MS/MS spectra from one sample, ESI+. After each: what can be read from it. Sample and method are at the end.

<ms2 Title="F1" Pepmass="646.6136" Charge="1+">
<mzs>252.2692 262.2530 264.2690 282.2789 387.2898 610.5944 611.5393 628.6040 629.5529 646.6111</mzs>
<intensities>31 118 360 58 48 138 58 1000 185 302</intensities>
<ann>"" "C18H32N+" "C18H34N+" "C18H36NO+" "" "C42H76NO+ (loss of 2 H2O)" "" "C42H78NO2+ (loss of H2O)" "" "precursor"</ann>
</ms2>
ceramide; Cer 42:3;O2; C42H79NO3; [M+H]+. Sum composition; the individual chains are not resolved. Retention 486 s.

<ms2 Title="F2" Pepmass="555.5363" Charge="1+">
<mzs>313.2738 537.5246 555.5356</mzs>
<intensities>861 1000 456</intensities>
<ann>"C19H37O3+" "C35H69O3+ (loss of H2O)" "precursor"</ann>
</ms2>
The ion is C35H71O4+. Retention 501 s.

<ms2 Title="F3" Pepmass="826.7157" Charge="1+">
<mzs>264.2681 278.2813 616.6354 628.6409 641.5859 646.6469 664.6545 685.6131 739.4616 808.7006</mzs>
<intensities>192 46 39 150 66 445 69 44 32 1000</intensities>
<ann>"C18H34N+" "" "" "C43H82NO+" "" "C43H84NO2+" "" "" "" "C49H94NO7+ (loss of H2O)"</ann>
</ms2>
Ion C49H96NO8+, likely [M+H]+ of C49H95NO8; structure open. Class: Sphingolipids. Retention 517 s.

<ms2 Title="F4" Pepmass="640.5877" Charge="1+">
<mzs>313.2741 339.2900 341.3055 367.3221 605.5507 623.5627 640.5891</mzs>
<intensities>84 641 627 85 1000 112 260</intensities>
<ann>"C19H37O3+" "C21H39O3+" "C21H41O3+" "C23H43O3+" "C39H73O4+ (loss of H2O + NH3)" "C39H75O5+ (loss of NH3)" "precursor"</ann>
</ms2>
Lipid: DG 18:0_18:1 (C39H74O5, [M+NH4]+). Retention 504 s.

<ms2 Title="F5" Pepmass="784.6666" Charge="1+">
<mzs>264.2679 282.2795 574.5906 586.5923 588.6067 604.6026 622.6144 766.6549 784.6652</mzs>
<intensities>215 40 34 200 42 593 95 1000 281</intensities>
<ann>"C18H34N+" "" "" "C40H76NO+" "C40H78NO+" "C40H78NO2+" "C40H80NO3+" "C46H88NO7+ (loss of H2O)" "precursor"</ann>
</ms2>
Ion C46H90NO8+, likely [M+H]+ of C46H89NO8; structure open. Class: Sphingolipids. Retention 469 s.

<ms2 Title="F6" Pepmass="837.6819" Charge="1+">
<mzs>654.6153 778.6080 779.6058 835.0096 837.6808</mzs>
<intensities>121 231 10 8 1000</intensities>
<ann>"" "C44H86NNaO6P+ (loss of C3H9N)" "C43H85N2NaO6P+ (loss of C4H10)" "" "precursor"</ann>
</ms2>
Lipid SM 42:1;O2 (C47H95N2O6P, [M+Na]+); chains and positions are not fixed. Retention 489 s.

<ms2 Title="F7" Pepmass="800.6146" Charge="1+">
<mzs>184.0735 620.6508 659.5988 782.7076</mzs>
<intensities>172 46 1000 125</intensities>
<ann>"C5H15NO4P+" "" "C43H79O4+" ""</ann>
</ms2>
The ion is C45H87NO8P+. Class: Glycerophospholipids. Retention 474 s.

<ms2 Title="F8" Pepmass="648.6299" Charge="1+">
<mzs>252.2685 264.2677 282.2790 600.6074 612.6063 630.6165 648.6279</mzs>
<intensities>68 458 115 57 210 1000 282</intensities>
<ann>"C17H34N+" "C18H34N+" "C18H36NO+" "C41H78NO+ (loss of CH4O2)" "C42H78NO+ (loss of 2 H2O)" "C42H80NO2+ (loss of H2O)" "precursor"</ann>
</ms2>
Cer 18:1;O2/24:1, C42H81NO3, [M+H]+; ceramide by its class-specific fragments. Retention 509 s.

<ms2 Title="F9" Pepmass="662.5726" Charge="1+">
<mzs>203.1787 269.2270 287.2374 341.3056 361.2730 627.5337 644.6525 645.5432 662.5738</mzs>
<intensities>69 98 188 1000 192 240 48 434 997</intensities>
<ann>"C15H23+" "C20H29+" "C20H31O+" "C21H41O3+" "C23H37O3+" "C41H71O4+ (loss of H2O + NH3)" "" "C41H73O5+ (loss of NH3)" "precursor"</ann>
</ms2>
DG 18:0_20:4, C41H72O5, [M+NH4]+; diacylglycerol by its class-specific fragments. Retention 486 s.

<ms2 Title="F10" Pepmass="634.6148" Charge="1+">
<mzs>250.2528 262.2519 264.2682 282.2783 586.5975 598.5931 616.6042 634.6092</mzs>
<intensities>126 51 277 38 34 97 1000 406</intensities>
<ann>"C17H32N+" "C18H32N+" "C18H34N+" "" "" "C41H76NO+ (loss of 2 H2O)" "C41H78NO2+ (loss of H2O)" "precursor"</ann>
</ms2>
Ion C41H80NO3+, likely [M+H]+ of C41H79NO3; structure open. Retention 496 s.

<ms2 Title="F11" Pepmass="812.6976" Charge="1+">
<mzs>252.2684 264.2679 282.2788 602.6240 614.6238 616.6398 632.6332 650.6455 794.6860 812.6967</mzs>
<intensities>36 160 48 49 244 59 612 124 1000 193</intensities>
<ann>"" "C18H34N+" "C18H36NO+" "C41H80NO+" "C42H80NO+" "C42H82NO+" "C42H82NO2+" "C42H84NO3+" "C48H92NO7+ (loss of H2O)" "precursor"</ann>
</ms2>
Ion C48H94NO8+, likely [M+H]+ of C48H93NO8; structure open. Class: Sphingolipids. Retention 499 s.

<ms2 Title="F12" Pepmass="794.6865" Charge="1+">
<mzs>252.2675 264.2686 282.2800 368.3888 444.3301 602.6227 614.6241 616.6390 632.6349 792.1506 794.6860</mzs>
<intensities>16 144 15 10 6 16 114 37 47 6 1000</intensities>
<ann>"C17H34N+" "C18H34N+" "C18H36NO+" "C24H50NO+" "C24H46NO6+" "C41H80NO+" "C42H80NO+" "C42H82NO+" "C42H82NO2+" "" "precursor"</ann>
</ms2>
Ion C48H92NO7+, likely [M+H-H2O]+ of C48H93NO8; structure open. Retention 499 s.

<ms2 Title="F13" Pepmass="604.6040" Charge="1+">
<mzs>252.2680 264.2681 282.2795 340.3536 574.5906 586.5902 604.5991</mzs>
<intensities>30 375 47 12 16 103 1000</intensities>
<ann>"C17H34N+" "C18H34N+" "C18H36NO+" "" "C39H76NO+ (loss of CH2O)" "C40H76NO+ (loss of H2O)" "precursor"</ann>
</ms2>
The ion is C40H78NO2+. Class: Sphingolipids. Retention 509 s.

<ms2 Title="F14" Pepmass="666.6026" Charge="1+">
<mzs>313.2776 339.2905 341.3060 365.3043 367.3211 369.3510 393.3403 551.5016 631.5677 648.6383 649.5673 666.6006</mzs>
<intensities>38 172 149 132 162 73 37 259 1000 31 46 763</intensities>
<ann>"" "C21H39O3+" "C21H41O3+" "C23H41O3+" "C23H43O3+" "" "" "C35H67O4+" "C41H75O4+ (loss of H2O + NH3)" "" "" "precursor"</ann>
</ms2>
Ion C41H80NO5+, likely [M+NH4]+ of C41H76O5; structure open. Class: Glycerolipids. Retention 512 s.

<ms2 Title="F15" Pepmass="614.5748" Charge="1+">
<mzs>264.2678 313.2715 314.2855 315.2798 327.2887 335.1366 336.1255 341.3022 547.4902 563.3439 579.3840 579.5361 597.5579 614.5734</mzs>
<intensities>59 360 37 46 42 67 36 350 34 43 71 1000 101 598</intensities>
<ann>"C18H34N+" "" "" "" "C20H39O3+" "" "" "" "" "" "" "C37H71O4+ (loss of H2O + NH3)" "" "precursor"</ann>
</ms2>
diacylglycerol; DG 16:0_18:0; C37H72O5; [M+NH4]+. Retention 496 s.

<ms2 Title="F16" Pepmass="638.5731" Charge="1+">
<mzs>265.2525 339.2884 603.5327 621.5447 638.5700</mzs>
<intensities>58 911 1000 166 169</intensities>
<ann>"C18H33O+" "C21H39O3+" "C39H71O4+ (loss of H2O + NH3)" "C39H73O5+ (loss of NH3)" "precursor"</ann>
</ms2>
Level 3: DG 18:1_18:1 | C39H72O5 | [M+NH4]+. Double-bond positions are not determined. Retention 479 s.

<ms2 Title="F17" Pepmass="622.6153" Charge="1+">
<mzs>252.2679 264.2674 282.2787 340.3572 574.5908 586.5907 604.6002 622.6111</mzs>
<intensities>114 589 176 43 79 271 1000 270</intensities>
<ann>"C17H34N+" "C18H34N+" "C18H36NO+" "C22H46NO+" "C39H76NO+ (loss of CH4O2)" "C40H76NO+ (loss of 2 H2O)" "C40H78NO2+ (loss of H2O)" "precursor"</ann>
</ms2>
Cer 18:1;O2/22:0, C40H79NO3, [M+H]+; ceramide by its class-specific fragments. Retention 506 s.

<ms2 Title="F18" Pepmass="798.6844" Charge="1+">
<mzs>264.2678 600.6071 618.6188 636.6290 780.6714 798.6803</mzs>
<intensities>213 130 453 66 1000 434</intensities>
<ann>"C18H34N+" "C41H78NO+" "C41H80NO2+" "C41H82NO3+" "C47H90NO7+ (loss of H2O)" "precursor"</ann>
</ms2>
Ion C47H92NO8+, likely [M+H]+ of C47H91NO8; structure open. Class: Sphingolipids. Retention 488 s.

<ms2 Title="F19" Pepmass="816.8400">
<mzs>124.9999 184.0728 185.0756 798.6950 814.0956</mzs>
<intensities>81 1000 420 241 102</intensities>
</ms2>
No confident match or formula. Retention 487 s.

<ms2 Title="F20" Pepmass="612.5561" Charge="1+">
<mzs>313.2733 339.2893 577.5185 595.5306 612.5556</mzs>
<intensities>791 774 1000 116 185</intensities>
<ann>"C19H37O3+" "C21H39O3+" "C37H69O4+ (loss of H2O + NH3)" "C37H71O5+ (loss of NH3)" "precursor"</ann>
</ms2>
diacylglycerol; DG 16:0_18:1; C37H70O5; [M+NH4]+. Chain lengths come from the fragments; sn-positions and double-bond positions are open. Retention 473 s.

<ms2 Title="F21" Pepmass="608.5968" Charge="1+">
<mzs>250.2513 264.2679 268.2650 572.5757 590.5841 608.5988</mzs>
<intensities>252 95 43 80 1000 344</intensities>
<ann>"" "C18H34N+" "" "C39H74NO+ (loss of 2 H2O)" "C39H76NO2+ (loss of H2O)" "precursor"</ann>
</ms2>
Ion C39H78NO3+, likely [M+H]+ of C39H77NO3; structure open. Class: Sphingolipids. Retention 494 s.

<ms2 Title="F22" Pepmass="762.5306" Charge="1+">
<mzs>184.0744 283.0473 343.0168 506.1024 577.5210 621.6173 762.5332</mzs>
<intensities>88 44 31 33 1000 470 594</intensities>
<ann>"" "" "" "" "C37H69O4+" "" "precursor"</ann>
</ms2>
[M+H]+ of PS 34:1, C40H76NO10P (rule-based lipid annotation). Retention 512 s.

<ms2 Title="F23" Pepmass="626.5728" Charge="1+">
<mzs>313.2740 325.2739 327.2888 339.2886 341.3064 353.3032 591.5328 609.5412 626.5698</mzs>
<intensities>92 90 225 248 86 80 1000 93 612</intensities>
<ann>"C19H37O3+" "C20H37O3+" "C20H39O3+" "C21H39O3+" "" "C22H41O3+" "C38H71O4+ (loss of H2O + NH3)" "" "precursor"</ann>
</ms2>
Lipid: DG 35:1 (C38H72O5, [M+NH4]+). Retention 494 s.

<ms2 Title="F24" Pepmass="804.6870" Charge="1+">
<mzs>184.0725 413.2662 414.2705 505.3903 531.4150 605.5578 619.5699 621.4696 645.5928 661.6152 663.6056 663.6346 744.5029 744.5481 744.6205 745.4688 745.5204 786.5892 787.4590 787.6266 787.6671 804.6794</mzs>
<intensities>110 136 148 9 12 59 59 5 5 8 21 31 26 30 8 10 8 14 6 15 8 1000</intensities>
<ann>"C5H15NO4P+" "" "" "" "C30H60O5P+" "" "" "" "" "C43H81O4+" "C39H84O5P+" "" "" "" "" "" "" "" "" "" "" "precursor"</ann>
</ms2>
Level 3: PC O-38:0 | C46H94NO7P | [M+H]+. Retention 507 s.

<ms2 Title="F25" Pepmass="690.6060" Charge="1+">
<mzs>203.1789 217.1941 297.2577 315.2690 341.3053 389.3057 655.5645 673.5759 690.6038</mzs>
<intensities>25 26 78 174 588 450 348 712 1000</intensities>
<ann>"" "" "C22H33+" "C22H35O+" "C21H41O3+" "C25H41O3+" "C43H75O4+ (loss of H2O + NH3)" "C43H77O5+ (loss of NH3)" "precursor"</ann>
</ms2>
DG 18:0_22:4, C43H76O5, [M+NH4]+; diacylglycerol by its class-specific fragments. Retention 501 s.

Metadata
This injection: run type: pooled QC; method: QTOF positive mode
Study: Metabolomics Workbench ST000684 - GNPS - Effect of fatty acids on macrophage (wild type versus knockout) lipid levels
Keywords: Metabolomics Workbench, ST000684, MS analysis
